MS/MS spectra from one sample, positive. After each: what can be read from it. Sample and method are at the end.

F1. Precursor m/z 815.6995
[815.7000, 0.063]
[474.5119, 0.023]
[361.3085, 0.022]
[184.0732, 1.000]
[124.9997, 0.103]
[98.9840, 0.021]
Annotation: [M+H]+ of SM 42:1;O2, C47H95N2O6P (rule-based lipid annotation). tR 16.9 min.
Annotated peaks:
  m/z 124.9997 C2H6O4P+
  m/z 184.0732 C5H15NO4P+
  m/z 815.7000 C47H96N2O6P+ (precursor)

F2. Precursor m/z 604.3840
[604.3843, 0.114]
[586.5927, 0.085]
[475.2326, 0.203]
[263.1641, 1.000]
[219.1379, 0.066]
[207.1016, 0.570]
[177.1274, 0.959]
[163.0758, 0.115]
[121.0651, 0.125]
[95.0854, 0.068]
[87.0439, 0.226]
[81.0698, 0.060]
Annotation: Cc1cc(CCC(=O)OCCOCCOCCOC(=O)CCc2cc(C)c(O)c(C(C)(C)C)c2)cc(C(C)(C)C)c1O or a close isomer (C34H50O8, [M+NH4]+). Estimated probability 0.92. tR 17.1 min.
Annotated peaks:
  m/z 81.0698 C6H9+
  m/z 87.0439 C4H7O2+
  m/z 95.0854 C7H11+
  m/z 121.0651 C8H9O+
  m/z 163.0758 C10H11O2+
  m/z 177.1274 C12H17O+
  m/z 207.1016 C12H15O3+
  m/z 219.1379 C14H19O2+
  m/z 263.1641 C16H23O3+
  m/z 475.2326 C26H35O8+
  m/z 604.3843 C34H54NO8+ (precursor)
Chance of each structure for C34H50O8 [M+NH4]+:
  Cc1cc(CCC(=O)OCCOCCOCCOC(=O)CCc2cc(C)c(O)c(C(C)(C)C)c2)cc(C(C)(C)C)c1O, p=42%
  not listed, p=58%

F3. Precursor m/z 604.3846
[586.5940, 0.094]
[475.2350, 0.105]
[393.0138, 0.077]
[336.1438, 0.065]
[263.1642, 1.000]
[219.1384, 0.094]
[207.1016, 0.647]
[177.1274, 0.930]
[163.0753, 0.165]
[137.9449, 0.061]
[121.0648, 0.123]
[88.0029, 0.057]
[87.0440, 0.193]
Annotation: Cc1cc(CCC(=O)OCCOCCOCCOC(=O)CCc2cc(C)c(O)c(C(C)(C)C)c2)cc(C(C)(C)C)c1O or a close isomer (C34H50O8, [M+NH4]+). Class: Benzene and substituted derivatives. Estimated probability 0.92. tR 17.0 min.
Annotated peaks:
  m/z 87.0440 C4H7O2+
  m/z 121.0648 C8H9O+
  m/z 163.0753 C10H11O2+
  m/z 177.1274 C12H17O+
  m/z 207.1016 C12H15O3+
  m/z 219.1384 C14H19O2+
  m/z 263.1642 C16H23O3+
  m/z 336.1438 C17H22NO6+
Chance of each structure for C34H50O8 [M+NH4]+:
  Cc1cc(CCC(=O)OCCOCCOCCOC(=O)CCc2cc(C)c(O)c(C(C)(C)C)c2)cc(C(C)(C)C)c1O, p=42%
  not listed, p=58%

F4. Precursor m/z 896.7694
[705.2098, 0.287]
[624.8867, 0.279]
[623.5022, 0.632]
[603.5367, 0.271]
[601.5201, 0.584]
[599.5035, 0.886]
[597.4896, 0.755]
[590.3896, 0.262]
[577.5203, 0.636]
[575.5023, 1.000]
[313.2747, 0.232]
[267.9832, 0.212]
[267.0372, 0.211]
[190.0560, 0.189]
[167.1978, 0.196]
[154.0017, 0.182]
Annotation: Ion formula C57H102NO6+; adduct and structure open. Class: Glycerolipids. Estimated probability 1.00. tR 16.9 min.
Annotated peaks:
  m/z 575.5023 C37H67O4+
  m/z 577.5203 C40H67NO+•
  m/z 599.5035 C39H67O4+
  m/z 603.5367 C42H69NO+•
  m/z 623.5022 C41H67O4+

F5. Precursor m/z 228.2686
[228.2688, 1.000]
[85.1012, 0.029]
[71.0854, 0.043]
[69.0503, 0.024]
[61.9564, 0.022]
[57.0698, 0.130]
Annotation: Ion formula C15H34N+; adduct and structure open. Class: Organonitrogen compounds. Estimated probability 1.00. tR 16.9 min.
Annotated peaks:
  m/z 57.0698 C4H9+
  m/z 71.0854 C5H11+
  m/z 85.1012 C6H13+
  m/z 228.2688 C15H34N+ (precursor)

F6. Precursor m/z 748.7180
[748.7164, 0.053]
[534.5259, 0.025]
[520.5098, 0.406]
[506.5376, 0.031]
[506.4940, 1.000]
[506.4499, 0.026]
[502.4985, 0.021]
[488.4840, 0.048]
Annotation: Ion formula C48H94NO4+; adduct and structure open. Class: Fatty Acyls. Estimated probability 0.96. tR 17.0 min.
Annotated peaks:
  m/z 506.4940 C33H64NO2+
  m/z 748.7164 C48H94NO4+ (precursor)

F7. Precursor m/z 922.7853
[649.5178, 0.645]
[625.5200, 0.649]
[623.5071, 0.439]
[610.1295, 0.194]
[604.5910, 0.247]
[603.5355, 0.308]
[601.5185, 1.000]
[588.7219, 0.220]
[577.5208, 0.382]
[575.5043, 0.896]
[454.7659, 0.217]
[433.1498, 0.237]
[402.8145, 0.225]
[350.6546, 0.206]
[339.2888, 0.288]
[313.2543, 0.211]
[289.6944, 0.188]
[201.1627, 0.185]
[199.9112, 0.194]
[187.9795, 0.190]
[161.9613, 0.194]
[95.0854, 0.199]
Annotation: Ion formula C59H104NO6+; adduct and structure open. Estimated probability 1.00. tR 16.9 min.
Annotated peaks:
  m/z 95.0854 C7H11+
  m/z 201.1627 C15H21+
  m/z 339.2888 C21H39O3+
  m/z 575.5043 C37H67O4+
  m/z 577.5208 C40H67NO+•
  m/z 601.5185 C39H69O4+
  m/z 603.5355 C39H71O4+
  m/z 625.5200 C41H69O4+
  m/z 649.5178 C43H69O4+

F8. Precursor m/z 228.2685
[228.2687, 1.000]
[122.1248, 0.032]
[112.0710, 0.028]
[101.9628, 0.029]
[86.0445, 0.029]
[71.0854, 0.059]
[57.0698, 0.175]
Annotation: Ion formula C15H34N+; adduct and structure open. Estimated probability 0.99. tR 17.0 min.
Annotated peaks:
  m/z 57.0698 C4H9+
  m/z 71.0854 C5H11+
  m/z 228.2687 C15H34N+ (precursor)

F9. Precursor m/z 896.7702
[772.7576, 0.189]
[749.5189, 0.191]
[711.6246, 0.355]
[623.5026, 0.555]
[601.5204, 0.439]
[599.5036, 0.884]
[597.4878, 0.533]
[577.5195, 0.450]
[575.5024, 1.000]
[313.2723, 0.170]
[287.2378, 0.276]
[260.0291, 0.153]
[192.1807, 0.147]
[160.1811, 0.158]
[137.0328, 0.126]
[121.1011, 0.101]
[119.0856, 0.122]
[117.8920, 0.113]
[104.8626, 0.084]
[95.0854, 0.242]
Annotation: Level 3: TG 54:6 | C57H98O6 | [M+NH4]+. tR 17.0 min.
Annotated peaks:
  m/z 95.0854 C7H11+
  m/z 119.0856 C9H11+
  m/z 121.1011 C9H13+
  m/z 575.5024 C37H67O4+
  m/z 577.5195 C37H69O4+
  m/z 597.4878 C39H65O4+
  m/z 599.5036 C39H67O4+
  m/z 623.5026 C41H67O4+

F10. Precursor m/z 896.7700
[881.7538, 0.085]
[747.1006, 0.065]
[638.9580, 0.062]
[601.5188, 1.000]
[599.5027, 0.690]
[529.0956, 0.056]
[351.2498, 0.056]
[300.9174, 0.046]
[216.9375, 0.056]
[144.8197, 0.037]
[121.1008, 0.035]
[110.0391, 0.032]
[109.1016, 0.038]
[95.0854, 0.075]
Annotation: Lipid: TG 54:6 (C57H98O6, [M+NH4]+). Sum composition; the individual chains are not resolved. tR 17.0 min.
Annotated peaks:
  m/z 95.0854 C7H11+
  m/z 599.5027 C39H67O4+
  m/z 601.5188 C39H69O4+

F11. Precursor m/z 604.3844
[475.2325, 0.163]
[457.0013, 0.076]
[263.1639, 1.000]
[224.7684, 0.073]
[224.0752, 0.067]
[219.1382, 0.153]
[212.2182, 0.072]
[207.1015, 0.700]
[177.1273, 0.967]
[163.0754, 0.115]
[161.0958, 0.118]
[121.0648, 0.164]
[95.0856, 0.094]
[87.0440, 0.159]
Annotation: Cc1cc(CCC(=O)OCCOCCOCCOC(=O)CCc2cc(C)c(O)c(C(C)(C)C)c2)cc(C(C)(C)C)c1O or a close isomer (C34H50O8, [M+NH4]+). Estimated probability 0.91. tR 16.9 min.
Annotated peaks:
  m/z 87.0440 C4H7O2+
  m/z 95.0856 C7H11+
  m/z 121.0648 C8H9O+
  m/z 161.0958 C11H13O+
  m/z 163.0754 C10H11O2+
  m/z 177.1273 C12H17O+
  m/z 207.1015 C12H15O3+
  m/z 219.1382 C14H19O2+
  m/z 263.1639 C16H23O3+
  m/z 475.2325 C26H35O8+
Chance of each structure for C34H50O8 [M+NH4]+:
  Cc1cc(CCC(=O)OCCOCCOCCOC(=O)CCc2cc(C)c(O)c(C(C)(C)C)c2)cc(C(C)(C)C)c1O, p=41%
  not listed, p=59%

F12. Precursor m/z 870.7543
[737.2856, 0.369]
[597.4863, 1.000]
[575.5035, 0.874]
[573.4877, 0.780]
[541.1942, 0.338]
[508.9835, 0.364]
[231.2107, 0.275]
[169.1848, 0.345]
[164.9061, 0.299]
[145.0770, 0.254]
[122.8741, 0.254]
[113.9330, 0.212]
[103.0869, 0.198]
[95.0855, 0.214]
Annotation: [M+NH4]+ of TG 52:5, C55H96O6 (rule-based lipid annotation). tR 16.9 min.
Annotated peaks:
  m/z 95.0855 C7H11+
  m/z 231.2107 C17H27+
  m/z 573.4877 C37H65O4+
  m/z 575.5035 C37H67O4+
  m/z 597.4863 C39H65O4+

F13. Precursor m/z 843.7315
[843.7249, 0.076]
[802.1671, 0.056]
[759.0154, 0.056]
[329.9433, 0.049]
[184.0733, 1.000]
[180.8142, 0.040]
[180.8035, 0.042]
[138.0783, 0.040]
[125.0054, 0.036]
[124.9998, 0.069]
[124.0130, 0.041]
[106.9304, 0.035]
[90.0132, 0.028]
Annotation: Level 3: SM 44:1;O2 | C49H99N2O6P | [M+H]+. tR 17.0 min.
Annotated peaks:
  m/z 124.9998 C2H6O4P+
  m/z 184.0733 C5H15NO4P+
  m/z 843.7249 C49H100N2O6P+ (precursor)

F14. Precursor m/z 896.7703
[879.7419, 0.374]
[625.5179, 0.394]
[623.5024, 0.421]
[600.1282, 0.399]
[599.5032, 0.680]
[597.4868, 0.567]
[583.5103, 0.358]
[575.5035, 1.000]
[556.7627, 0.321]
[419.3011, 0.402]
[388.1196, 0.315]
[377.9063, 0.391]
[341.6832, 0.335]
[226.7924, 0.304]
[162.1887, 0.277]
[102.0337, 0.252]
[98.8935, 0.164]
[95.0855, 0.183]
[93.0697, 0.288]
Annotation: Ion formula C57H102NO6+; adduct and structure open. Estimated probability 1.00. tR 16.9 min.
Annotated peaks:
  m/z 93.0697 C7H9+
  m/z 95.0855 C7H11+
  m/z 575.5035 C37H67O4+
  m/z 597.4868 C39H65O4+
  m/z 599.5032 C39H67O4+
  m/z 623.5024 C41H67O4+
  m/z 625.5179 C41H69O4+
  m/z 879.7419 C57H99O6+ (loss of NH3)

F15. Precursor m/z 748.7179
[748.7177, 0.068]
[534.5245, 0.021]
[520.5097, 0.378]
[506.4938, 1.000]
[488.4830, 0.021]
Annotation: Ion formula C48H94NO4+; adduct and structure open. Class: Fatty Acyls. Estimated probability 0.96. tR 16.9 min.
Annotated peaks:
  m/z 506.4938 C33H64NO2+
  m/z 520.5097 C34H66NO2+
  m/z 748.7177 C48H94NO4+ (precursor)

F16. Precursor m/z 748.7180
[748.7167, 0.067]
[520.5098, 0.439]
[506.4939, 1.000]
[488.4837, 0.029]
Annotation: Ion formula C48H94NO4+; adduct and structure open. Estimated probability 0.96. tR 17.0 min.
Annotated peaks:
  m/z 506.4939 C33H64NO2+
  m/z 748.7167 C48H94NO4+ (precursor)

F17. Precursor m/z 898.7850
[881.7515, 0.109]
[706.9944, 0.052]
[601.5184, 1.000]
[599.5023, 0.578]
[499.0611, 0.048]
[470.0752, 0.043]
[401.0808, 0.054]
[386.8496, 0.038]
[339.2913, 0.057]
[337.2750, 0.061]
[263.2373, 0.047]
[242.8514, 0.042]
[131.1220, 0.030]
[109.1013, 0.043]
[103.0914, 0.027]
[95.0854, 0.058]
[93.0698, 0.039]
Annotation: Lipid: TG 54:5 (C57H100O6, [M+NH4]+). tR 17.0 min.
Annotated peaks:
  m/z 95.0854 C7H11+
  m/z 109.1013 C8H13+
  m/z 263.2373 C18H31O+
  m/z 599.5023 C39H67O4+
  m/z 601.5184 C39H69O4+

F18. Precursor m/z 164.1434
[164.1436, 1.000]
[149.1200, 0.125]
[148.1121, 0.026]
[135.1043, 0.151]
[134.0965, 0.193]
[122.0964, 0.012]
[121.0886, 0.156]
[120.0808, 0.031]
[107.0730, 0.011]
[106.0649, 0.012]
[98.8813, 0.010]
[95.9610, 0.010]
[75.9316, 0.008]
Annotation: Ion C11H18N+, likely [M+H]+ of C11H17N; structure open. Estimated probability 0.97. tR 16.9 min.
Annotated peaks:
  m/z 106.0649 C7H8N+ (loss of C4H10)
  m/z 120.0808 C8H10N+ (loss of C3H8)
  m/z 121.0886 C8H11N+•
  m/z 122.0964 C8H12N+ (loss of C3H6)
  m/z 134.0965 C9H12N+ (loss of C2H6)
  m/z 135.1043 C9H13N+•
  m/z 148.1121 C10H14N+ (loss of CH4)
  m/z 149.1200 C10H15N+•
  m/z 164.1436 C11H18N+ (precursor)

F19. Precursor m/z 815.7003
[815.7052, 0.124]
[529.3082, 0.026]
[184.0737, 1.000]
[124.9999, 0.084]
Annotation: [M+H]+ of SM 42:1;O2, C47H95N2O6P (rule-based lipid annotation). tR 16.9 min.
Annotated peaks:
  m/z 124.9999 C2H6O4P+
  m/z 184.0737 C5H15NO4P+
  m/z 815.7052 C47H96N2O6P+ (precursor)

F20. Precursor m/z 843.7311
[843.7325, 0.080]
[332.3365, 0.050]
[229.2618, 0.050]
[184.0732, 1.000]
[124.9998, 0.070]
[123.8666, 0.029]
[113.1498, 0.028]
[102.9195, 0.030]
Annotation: Level 3: SM 44:1;O2 | C49H99N2O6P | [M+H]+. tR 16.9 min.
Annotated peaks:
  m/z 124.9998 C2H6O4P+
  m/z 184.0732 C5H15NO4P+
  m/z 843.7325 C49H100N2O6P+ (precursor)

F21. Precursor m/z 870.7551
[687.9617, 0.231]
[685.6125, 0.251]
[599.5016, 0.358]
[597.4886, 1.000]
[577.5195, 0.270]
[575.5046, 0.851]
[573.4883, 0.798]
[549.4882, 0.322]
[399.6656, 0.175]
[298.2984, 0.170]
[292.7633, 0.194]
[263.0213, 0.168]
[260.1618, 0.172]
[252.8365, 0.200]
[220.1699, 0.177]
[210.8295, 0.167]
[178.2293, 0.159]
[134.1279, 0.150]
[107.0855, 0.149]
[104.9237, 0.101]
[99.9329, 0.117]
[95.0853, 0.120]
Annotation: Lipid: TG 52:5 (C55H96O6, [M+NH4]+). Only the total of carbons and double bonds is known. tR 16.9 min.
Annotated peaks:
  m/z 95.0853 C7H11+
  m/z 107.0855 C8H11+
  m/z 220.1699 C14H22NO+
  m/z 549.4882 C35H65O4+
  m/z 573.4883 C37H65O4+
  m/z 577.5195 C37H69O4+
  m/z 597.4886 C39H65O4+
  m/z 599.5016 C39H67O4+
  m/z 685.6125 C45H81O4+

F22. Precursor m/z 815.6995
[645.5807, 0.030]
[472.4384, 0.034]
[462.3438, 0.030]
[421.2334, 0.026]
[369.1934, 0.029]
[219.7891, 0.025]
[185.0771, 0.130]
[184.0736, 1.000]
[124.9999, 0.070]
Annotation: SM 42:1;O2, C47H95N2O6P, [M+H]+; sphingomyelin by its class-specific fragments. tR 16.9 min.
Annotated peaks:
  m/z 124.9999 C2H6O4P+
  m/z 184.0736 C5H15NO4P+

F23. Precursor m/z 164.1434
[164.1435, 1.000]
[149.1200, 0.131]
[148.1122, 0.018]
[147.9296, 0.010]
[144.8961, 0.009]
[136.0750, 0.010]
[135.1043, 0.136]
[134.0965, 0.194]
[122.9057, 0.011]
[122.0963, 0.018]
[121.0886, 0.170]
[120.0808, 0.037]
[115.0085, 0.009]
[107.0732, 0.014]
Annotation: Ion C11H18N+, likely [M+H]+ of C11H17N; structure open. Estimated probability 0.96. tR 17.0 min.
Annotated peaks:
  m/z 120.0808 C8H10N+ (loss of C3H8)
  m/z 121.0886 C8H11N+•
  m/z 122.0963 C8H12N+ (loss of C3H6)
  m/z 134.0965 C9H12N+ (loss of C2H6)
  m/z 135.1043 C9H13N+•
  m/z 148.1122 C10H14N+ (loss of CH4)
  m/z 149.1200 C10H15N+•
  m/z 164.1435 C11H18N+ (precursor)

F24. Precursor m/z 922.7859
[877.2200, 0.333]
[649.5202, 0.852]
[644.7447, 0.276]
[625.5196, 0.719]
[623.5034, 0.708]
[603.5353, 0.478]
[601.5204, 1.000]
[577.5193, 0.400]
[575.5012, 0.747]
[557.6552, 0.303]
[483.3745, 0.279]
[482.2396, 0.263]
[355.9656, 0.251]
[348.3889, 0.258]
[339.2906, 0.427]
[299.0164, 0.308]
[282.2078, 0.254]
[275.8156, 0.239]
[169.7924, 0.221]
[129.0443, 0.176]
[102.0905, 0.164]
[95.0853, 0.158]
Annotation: Ion formula C59H104NO6+; adduct and structure open. Estimated probability 1.00. tR 17.0 min.
Annotated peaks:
  m/z 95.0853 C7H11+
  m/z 575.5012 C37H67O4+
  m/z 577.5193 C37H69O4+
  m/z 601.5204 C42H67NO+•
  m/z 603.5353 C39H71O4+
  m/z 623.5034 C41H67O4+
  m/z 625.5196 C41H69O4+
  m/z 649.5202 C43H69O4+

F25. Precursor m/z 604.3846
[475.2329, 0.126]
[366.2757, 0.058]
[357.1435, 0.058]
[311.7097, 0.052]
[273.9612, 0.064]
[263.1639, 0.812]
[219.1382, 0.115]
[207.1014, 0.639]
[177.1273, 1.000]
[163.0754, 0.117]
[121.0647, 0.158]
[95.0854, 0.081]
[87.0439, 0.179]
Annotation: Cc1cc(CCC(=O)OCCOCCOCCOC(=O)CCc2cc(C)c(O)c(C(C)(C)C)c2)cc(C(C)(C)C)c1O or a close isomer (C34H50O8, [M+NH4]+). Estimated probability 0.92. tR 17.0 min.
Annotated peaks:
  m/z 87.0439 C4H7O2+
  m/z 95.0854 C7H11+
  m/z 121.0647 C8H9O+
  m/z 163.0754 C10H11O2+
  m/z 177.1273 C12H17O+
  m/z 207.1014 C12H15O3+
  m/z 219.1382 C14H19O2+
  m/z 263.1639 C16H23O3+
  m/z 475.2329 C26H35O8+
Chance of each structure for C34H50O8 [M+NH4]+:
  Cc1cc(CCC(=O)OCCOCCOCCOC(=O)CCc2cc(C)c(O)c(C(C)(C)C)c2)cc(C(C)(C)C)c1O, p=42%
  not listed, p=58%

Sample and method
Mass spectrometer: Orbitrap Fusion Lumos
Run type: blank
Method: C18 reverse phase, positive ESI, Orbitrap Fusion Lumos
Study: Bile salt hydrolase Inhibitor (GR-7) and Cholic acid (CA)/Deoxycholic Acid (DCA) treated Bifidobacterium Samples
